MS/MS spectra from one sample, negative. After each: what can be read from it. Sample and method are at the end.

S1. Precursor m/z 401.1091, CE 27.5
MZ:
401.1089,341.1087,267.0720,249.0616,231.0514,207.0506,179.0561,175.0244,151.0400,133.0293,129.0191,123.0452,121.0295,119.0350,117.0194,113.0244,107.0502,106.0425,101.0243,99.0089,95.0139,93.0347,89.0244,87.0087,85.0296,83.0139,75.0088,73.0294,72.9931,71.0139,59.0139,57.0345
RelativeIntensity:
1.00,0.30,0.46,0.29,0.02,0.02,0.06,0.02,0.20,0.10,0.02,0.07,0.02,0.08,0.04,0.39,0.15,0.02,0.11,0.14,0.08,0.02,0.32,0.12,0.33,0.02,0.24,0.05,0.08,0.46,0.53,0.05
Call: Ion formula C17H21O11-; adduct and structure open.
Annotated peaks: 401.1089 C17H21O11- precursor; 267.0720 C9H15O9-; 249.0616 C9H13O8-; 179.0561 C6H11O6-; 151.0400 C8H7O3-; 133.0293 C8H5O2-; 123.0452 C7H7O2-; 121.0295 C7H5O2-; 119.0350 C4H7O4-; 117.0194 C4H5O4-; 113.0244 C5H5O3-; 107.0502 C7H7O-; 101.0243 C4H5O3-; 99.0089 C4H3O3-; 95.0139 C5H3O2-; 89.0244 C3H5O3-; 87.0087 C3H3O3-; 85.0296 C4H5O2-; 75.0088 C2H3O3-; 73.0294 C3H5O2-; 72.9931 C2HO3-; 71.0139 C3H3O2-; 59.0139 C2H3O2-; 57.0345 C3H5O-

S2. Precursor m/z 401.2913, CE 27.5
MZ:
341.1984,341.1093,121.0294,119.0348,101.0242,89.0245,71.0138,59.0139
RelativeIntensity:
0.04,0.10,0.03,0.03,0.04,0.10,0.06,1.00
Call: Ion formula C22H41O6-; adduct and structure open.
Annotated peaks: 89.0245 C3H5O3-; 71.0138 C3H3O2-; 59.0139 C2H3O2-

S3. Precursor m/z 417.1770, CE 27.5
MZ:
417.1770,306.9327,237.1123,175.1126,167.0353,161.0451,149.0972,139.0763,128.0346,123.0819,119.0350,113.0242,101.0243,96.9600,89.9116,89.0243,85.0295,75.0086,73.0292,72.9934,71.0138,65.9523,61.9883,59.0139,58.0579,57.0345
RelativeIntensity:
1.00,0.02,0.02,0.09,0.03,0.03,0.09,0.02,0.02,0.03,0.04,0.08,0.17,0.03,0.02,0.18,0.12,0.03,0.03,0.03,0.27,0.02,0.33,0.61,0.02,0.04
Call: Ion formula C19H29O10-; adduct and structure open.
Annotated peaks: 417.1770 C19H29O10- precursor; 237.1123 C13H17O4-; 175.1126 C12H15O-; 167.0353 C8H7O4-; 161.0451 C6H9O5-; 149.0972 C10H13O-; 123.0819 C8H11O-; 119.0350 C4H7O4-; 113.0242 C5H5O3-; 101.0243 C4H5O3-; 89.0243 C3H5O3-; 85.0295 C4H5O2-; 75.0086 C2H3O3-; 73.0292 C3H5O2-; 72.9934 C2HO3-; 71.0138 C3H3O2-; 59.0139 C2H3O2-; 57.0345 C3H5O-

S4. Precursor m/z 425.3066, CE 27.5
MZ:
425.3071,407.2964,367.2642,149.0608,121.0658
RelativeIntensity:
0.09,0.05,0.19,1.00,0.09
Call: Ion C28H41O3-, likely [M-H]- of C28H42O3; structure open. Class: Prenol lipids.
Annotated peaks: 425.3071 C28H41O3- precursor; 407.2964 C28H39O2-; 367.2642 C25H35O2-; 149.0608 C9H9O2-; 121.0658 C8H9O-

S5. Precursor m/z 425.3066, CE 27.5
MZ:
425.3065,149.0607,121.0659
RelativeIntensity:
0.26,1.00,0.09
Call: Ion C28H41O3-, likely [M-H]- of C28H42O3; structure open. Class: Prenol lipids.
Annotated peaks: 425.3065 C28H41O3- precursor; 149.0607 C9H9O2-; 121.0659 C8H9O-

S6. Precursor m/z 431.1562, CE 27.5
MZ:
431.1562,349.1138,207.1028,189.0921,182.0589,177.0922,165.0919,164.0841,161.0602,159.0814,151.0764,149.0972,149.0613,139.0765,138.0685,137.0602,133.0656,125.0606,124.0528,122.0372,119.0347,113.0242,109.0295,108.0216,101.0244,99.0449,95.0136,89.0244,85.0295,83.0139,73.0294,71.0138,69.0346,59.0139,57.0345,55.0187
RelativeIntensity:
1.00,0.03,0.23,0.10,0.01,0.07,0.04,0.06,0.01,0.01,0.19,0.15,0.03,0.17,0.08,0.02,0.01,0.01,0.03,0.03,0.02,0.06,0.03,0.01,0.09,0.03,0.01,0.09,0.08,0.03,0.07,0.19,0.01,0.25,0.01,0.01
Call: Ion C19H27O11-, likely [M-H]- of C19H28O11; structure open.
Annotated peaks: 431.1562 C19H27O11- precursor; 349.1138 C14H21O10-; 207.1028 C12H15O3-; 189.0921 C12H13O2-; 177.0922 C11H13O2-; 165.0919 C10H13O2-; 164.0841 C10H12O2-•; 161.0602 C10H9O2-; 159.0814 C11H11O-; 151.0764 C9H11O2-; 149.0972 C10H13O-; 149.0613 C9H9O2-; 139.0765 C8H11O2-; 138.0685 C8H10O2-•; 137.0602 C8H9O2-; 133.0656 C9H9O-; 125.0606 C7H9O2-; 124.0528 C7H8O2-•; 122.0372 C7H6O2-•; 119.0347 C4H7O4-; 113.0242 C5H5O3-; 109.0295 C6H5O2-; 101.0244 C4H5O3-; 99.0449 C5H7O2-; 95.0136 C5H3O2-; 89.0244 C3H5O3-; 85.0295 C4H5O2-; 83.0139 C4H3O2-; 73.0294 C3H5O2-; 71.0138 C3H3O2-; 69.0346 C4H5O-; 59.0139 C2H3O2-; 57.0345 C3H5O-; 55.0187 C3H3O-

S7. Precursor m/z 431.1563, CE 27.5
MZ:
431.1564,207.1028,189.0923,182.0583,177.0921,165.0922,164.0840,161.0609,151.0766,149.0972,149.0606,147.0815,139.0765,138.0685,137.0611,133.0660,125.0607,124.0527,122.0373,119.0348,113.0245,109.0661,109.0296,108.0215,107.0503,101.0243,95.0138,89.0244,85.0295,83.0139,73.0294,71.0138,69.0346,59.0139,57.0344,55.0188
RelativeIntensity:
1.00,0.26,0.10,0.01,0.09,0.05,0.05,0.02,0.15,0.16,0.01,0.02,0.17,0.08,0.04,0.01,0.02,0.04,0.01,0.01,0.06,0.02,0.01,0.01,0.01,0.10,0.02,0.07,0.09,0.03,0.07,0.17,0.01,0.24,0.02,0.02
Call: Ion C19H27O11-, likely [M-H]- of C19H28O11; structure open.
Annotated peaks: 431.1564 C19H27O11- precursor; 207.1028 C12H15O3-; 189.0923 C12H13O2-; 177.0921 C11H13O2-; 165.0922 C10H13O2-; 164.0840 C10H12O2-•; 161.0609 C10H9O2-; 151.0766 C9H11O2-; 149.0972 C10H13O-; 149.0606 C9H9O2-; 147.0815 C10H11O-; 139.0765 C8H11O2-; 138.0685 C8H10O2-•; 137.0611 C8H9O2-; 133.0660 C9H9O-; 125.0607 C7H9O2-; 124.0527 C7H8O2-•; 119.0348 C4H7O4-; 113.0245 C5H5O3-; 109.0661 C7H9O-; 109.0296 C6H5O2-; 107.0503 C7H7O-; 101.0243 C4H5O3-; 95.0138 C5H3O2-; 89.0244 C3H5O3-; 85.0295 C4H5O2-; 83.0139 C4H3O2-; 73.0294 C3H5O2-; 71.0138 C3H3O2-; 59.0139 C2H3O2-; 57.0344 C3H5O-; 55.0188 C3H3O-

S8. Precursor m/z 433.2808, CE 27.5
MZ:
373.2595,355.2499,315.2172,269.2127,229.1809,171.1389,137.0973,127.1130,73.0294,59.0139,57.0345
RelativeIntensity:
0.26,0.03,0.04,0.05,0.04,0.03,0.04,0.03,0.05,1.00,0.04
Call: Ion formula C22H41O8-; adduct and structure open.
Annotated peaks: 373.2595 C20H37O6-; 315.2172 C17H31O5-; 269.2127 C16H29O3-; 73.0294 C3H5O2-; 59.0139 C2H3O2-; 57.0345 C3H5O-

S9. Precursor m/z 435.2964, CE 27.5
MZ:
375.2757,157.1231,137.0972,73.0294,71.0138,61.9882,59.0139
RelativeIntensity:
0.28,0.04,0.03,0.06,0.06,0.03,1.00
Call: Best ion formula, uncertain: C22H43O8-.
Annotated peaks: 375.2757 C20H39O6-; 73.0294 C3H5O2-; 71.0138 C3H3O2-; 59.0139 C2H3O2-

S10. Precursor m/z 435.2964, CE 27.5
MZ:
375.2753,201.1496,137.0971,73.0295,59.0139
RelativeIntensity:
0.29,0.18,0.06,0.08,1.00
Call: Best ion formula, uncertain: C22H43O8-.
Annotated peaks: 375.2753 C20H39O6-; 201.1496 C11H21O3-; 137.0971 C9H13O-; 73.0295 C3H5O2-; 59.0139 C2H3O2-

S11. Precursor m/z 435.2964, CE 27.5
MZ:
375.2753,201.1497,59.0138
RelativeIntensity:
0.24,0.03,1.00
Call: Best ion formula, uncertain: C22H43O8-.
Annotated peaks: 375.2753 C20H39O6-; 59.0138 C2H3O2-

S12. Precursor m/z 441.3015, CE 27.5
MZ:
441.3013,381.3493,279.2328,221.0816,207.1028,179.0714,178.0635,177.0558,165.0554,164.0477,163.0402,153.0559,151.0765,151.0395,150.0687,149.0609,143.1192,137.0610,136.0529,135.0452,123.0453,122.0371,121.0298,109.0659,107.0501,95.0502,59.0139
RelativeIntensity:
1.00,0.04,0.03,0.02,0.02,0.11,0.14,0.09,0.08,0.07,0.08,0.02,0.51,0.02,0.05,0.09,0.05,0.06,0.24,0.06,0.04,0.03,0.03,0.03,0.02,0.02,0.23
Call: Ion C28H41O4-, likely [M-H]- of C28H42O4; structure open. Class: Prenol lipids.
Annotated peaks: 441.3013 C28H41O4- precursor; 279.2328 C18H31O2-; 221.0816 C12H13O4-; 179.0714 C10H11O3-; 178.0635 C10H10O3-•; 177.0558 C10H9O3-; 165.0554 C9H9O3-; 164.0477 C9H8O3-•; 163.0402 C9H7O3-; 151.0765 C9H11O2-; 151.0395 C8H7O3-; 150.0687 C9H10O2-•; 149.0609 C9H9O2-; 137.0610 C8H9O2-; 136.0529 C8H8O2-•; 135.0452 C8H7O2-; 123.0453 C7H7O2-; 121.0298 C7H5O2-; 109.0659 C7H9O-; 59.0139 C2H3O2-

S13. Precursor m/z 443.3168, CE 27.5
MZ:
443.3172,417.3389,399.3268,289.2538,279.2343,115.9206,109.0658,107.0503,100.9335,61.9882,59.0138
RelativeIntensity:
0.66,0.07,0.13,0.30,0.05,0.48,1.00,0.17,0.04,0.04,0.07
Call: Ion formula C28H43O4-; adduct and structure open.
Annotated peaks: 443.3172 C28H43O4- precursor; 399.3268 C27H43O2-; 289.2538 C20H33O-; 109.0658 C7H9O-; 107.0503 C7H7O-; 59.0138 C2H3O2-

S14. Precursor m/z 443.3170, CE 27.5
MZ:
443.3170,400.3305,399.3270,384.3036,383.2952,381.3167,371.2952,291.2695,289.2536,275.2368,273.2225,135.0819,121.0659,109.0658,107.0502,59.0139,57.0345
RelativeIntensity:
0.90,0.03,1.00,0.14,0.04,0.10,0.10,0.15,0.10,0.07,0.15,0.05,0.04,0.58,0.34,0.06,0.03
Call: Ion formula C28H43O4-; adduct and structure open.
Annotated peaks: 443.3170 C28H43O4- precursor; 399.3270 C27H43O2-; 384.3036 C26H40O2-•; 383.2952 C26H39O2-; 381.3167 C27H41O-; 371.2952 C25H39O2-; 291.2695 C20H35O-; 289.2536 C20H33O-; 275.2368 C19H31O-; 273.2225 C19H29O-; 135.0819 C9H11O-; 121.0659 C8H9O-; 109.0658 C7H9O-; 107.0502 C7H7O-; 59.0139 C2H3O2-

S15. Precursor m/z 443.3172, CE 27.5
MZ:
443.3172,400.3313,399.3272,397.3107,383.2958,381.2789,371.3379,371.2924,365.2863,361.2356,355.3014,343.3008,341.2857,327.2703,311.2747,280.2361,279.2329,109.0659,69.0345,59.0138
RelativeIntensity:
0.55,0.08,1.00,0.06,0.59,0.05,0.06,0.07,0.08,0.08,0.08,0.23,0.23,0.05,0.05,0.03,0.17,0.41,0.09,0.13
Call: Ion formula C28H43O4-; adduct and structure open.
Annotated peaks: 443.3172 C28H43O4- precursor; 399.3272 C27H43O2-; 397.3107 C27H41O2-; 383.2958 C26H39O2-; 381.2789 C26H37O2-; 355.3014 C25H39O-; 343.3008 C24H39O-; 341.2857 C24H37O-; 311.2747 C23H35-; 279.2329 C18H31O2-; 109.0659 C7H9O-; 69.0345 C4H5O-; 59.0138 C2H3O2-

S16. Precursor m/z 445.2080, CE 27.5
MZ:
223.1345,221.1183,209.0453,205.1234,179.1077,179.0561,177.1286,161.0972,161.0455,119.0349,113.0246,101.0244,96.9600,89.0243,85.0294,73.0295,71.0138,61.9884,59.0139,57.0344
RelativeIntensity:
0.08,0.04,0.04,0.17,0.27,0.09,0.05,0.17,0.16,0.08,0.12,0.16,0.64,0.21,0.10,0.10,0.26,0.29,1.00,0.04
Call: Ion formula C21H33O10-; adduct and structure open. Class: Prenol lipids.
Annotated peaks: 223.1345 C13H19O3-; 221.1183 C13H17O3-; 205.1234 C13H17O2-; 179.1077 C11H15O2-; 179.0561 C6H11O6-; 177.1286 C12H17O-; 161.0972 C11H13O-; 161.0455 C6H9O5-; 119.0349 C4H7O4-; 113.0246 C5H5O3-; 101.0244 C4H5O3-; 89.0243 C3H5O3-; 85.0294 C4H5O2-; 73.0295 C3H5O2-; 71.0138 C3H3O2-; 59.0139 C2H3O2-; 57.0344 C3H5O-

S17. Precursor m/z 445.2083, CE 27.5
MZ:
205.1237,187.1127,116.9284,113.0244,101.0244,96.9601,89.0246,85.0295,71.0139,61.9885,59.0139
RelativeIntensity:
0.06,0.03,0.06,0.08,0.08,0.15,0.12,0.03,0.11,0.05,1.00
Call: Ion formula C21H33O10-; adduct and structure open. Class: Prenol lipids.
Chance of each structure: CC(C=CC1(O)C(C)(C)CC(OC2OC(CO)C(O)C(O)C2O)CC1(C)O)=CC(=O)O as [M-H]- (0.05); CC(=O)C=CC=C1C(C)(C)CC(OC2OC(CO)C(O)C(O)C2O)CC1(C)O as [M+HCOO]- (0.04); CC(=CCC(COC1OC(CO)C(O)C(O)C1O)C(C)C(=O)O)CC1CC(C)C(=O)O1 as [M-H]- (0.03); something else (0.88)
Annotated peaks: 205.1237 C13H17O2-; 113.0244 C5H5O3-; 101.0244 C4H5O3-; 89.0246 C3H5O3-; 71.0139 C3H3O2-; 59.0139 C2H3O2-

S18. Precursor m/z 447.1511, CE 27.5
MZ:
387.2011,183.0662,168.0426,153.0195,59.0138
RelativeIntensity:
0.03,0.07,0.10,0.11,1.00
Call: Ion formula C19H27O12-; adduct and structure open.
Annotated peaks: 183.0662 C9H11O4-; 168.0426 C8H8O4-•; 153.0195 C7H5O4-; 59.0138 C2H3O2-

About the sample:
Organism listed for the study: Triticum aestivum
Acquired on: Q Exactive
Data set: Reference metabolome of Triticum aestivum, several tissues, redundant spectra removed
